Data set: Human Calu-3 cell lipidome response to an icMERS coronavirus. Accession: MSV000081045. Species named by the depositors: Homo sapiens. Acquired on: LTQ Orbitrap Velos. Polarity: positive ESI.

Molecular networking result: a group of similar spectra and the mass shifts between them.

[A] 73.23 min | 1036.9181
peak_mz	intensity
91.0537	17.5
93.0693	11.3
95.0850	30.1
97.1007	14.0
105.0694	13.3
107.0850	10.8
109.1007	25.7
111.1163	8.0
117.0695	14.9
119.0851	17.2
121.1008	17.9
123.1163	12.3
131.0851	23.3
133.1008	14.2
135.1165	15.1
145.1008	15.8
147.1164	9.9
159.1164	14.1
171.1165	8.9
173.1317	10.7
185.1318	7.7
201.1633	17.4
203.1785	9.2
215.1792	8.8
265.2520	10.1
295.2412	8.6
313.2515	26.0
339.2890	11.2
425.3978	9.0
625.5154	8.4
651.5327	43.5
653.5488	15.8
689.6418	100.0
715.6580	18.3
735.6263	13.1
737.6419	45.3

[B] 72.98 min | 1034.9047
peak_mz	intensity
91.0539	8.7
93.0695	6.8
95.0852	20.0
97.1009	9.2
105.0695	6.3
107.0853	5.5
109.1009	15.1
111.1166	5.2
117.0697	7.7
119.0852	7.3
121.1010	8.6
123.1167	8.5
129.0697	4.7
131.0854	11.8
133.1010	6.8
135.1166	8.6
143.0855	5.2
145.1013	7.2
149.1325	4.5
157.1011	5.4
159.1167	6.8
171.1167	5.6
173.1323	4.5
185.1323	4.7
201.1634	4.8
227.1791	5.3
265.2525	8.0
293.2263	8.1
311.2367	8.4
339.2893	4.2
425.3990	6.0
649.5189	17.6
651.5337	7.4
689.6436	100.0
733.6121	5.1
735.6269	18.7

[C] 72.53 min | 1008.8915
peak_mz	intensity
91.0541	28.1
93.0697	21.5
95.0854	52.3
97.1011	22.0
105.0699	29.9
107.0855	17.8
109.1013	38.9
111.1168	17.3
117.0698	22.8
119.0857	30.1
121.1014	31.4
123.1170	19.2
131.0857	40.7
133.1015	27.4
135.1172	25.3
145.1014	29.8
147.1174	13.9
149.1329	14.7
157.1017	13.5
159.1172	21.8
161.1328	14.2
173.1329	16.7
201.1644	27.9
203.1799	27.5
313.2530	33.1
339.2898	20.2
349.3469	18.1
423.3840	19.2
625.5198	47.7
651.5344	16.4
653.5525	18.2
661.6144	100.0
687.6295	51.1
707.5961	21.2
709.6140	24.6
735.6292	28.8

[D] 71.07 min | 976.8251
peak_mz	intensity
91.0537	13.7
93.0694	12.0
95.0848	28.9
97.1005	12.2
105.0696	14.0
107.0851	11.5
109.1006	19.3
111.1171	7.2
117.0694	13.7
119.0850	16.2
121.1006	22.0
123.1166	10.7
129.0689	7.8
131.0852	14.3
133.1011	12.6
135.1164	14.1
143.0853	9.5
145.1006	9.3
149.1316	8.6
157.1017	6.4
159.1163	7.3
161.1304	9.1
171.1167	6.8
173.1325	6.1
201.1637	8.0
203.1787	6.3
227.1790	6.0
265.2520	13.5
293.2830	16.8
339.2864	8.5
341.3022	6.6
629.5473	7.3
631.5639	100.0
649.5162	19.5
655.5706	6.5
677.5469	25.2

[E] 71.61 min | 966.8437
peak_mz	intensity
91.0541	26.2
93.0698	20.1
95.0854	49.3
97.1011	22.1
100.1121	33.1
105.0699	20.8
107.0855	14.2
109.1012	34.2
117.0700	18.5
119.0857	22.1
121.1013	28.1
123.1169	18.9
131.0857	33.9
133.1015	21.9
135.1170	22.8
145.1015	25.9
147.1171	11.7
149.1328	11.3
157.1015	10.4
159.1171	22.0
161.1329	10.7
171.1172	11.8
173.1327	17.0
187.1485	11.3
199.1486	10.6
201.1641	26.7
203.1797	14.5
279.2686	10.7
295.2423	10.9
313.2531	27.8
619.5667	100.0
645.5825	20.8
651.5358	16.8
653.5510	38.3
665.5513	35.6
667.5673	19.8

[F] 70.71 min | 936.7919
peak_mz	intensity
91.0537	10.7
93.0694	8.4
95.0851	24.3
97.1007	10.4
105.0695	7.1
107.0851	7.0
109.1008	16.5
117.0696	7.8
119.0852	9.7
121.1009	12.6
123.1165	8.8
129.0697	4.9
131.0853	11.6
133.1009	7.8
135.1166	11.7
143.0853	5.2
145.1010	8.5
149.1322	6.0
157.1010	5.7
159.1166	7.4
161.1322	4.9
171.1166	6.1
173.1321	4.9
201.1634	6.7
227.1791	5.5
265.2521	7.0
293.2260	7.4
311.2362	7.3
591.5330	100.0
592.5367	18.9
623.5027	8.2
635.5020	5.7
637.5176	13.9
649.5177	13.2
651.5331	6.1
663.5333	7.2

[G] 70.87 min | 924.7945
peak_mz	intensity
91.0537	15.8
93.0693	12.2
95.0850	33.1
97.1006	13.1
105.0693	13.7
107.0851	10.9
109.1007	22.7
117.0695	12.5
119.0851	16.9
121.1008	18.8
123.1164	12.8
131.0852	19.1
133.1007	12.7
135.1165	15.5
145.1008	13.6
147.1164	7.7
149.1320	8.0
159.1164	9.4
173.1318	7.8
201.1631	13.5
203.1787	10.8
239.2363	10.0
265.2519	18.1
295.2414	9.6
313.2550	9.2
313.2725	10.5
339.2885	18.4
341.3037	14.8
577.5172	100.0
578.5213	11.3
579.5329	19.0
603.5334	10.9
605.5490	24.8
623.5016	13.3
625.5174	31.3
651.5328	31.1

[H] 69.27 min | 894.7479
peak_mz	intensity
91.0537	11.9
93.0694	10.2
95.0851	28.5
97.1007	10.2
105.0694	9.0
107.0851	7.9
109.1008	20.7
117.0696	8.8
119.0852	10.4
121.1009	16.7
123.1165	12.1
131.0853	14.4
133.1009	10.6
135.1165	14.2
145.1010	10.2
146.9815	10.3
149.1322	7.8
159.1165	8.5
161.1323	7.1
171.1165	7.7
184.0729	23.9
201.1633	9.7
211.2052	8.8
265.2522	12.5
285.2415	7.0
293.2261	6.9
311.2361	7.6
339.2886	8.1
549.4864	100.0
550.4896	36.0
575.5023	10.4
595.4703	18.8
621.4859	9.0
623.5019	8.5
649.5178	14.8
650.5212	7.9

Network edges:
D to B: +58.0796, +C4H10
F to D: +40.0331, +C3H4
B to A: +2.0134, +H2
H to B: +140.1567, +C10H20
E to A: +70.0744, +C5H10
C to A: +28.0266, +C2H4
G to A: +112.1236, +C8H16

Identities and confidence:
D: Level 3: TG 60:8 | C63H106O6 | [M+NH4]+.
B: Ion formula probably C67H120NO6+.
F: [M+NH4]+ of TG 57:7, C60H102O6 (rule-based lipid annotation).
A: Ion formula probably C67H122NO6+.
H: [M+NH4]+ of TG 54:7, C57H96O6 (rule-based lipid annotation).
E: Composition C62H112NO6+; not identified further.
C: Lipid: TG 62:6 (C65H114O6, [M+NH4]+).
G: Lipid: TG 56:6 (C59H102O6, [M+NH4]+). Only the total of carbons and double bonds is known.
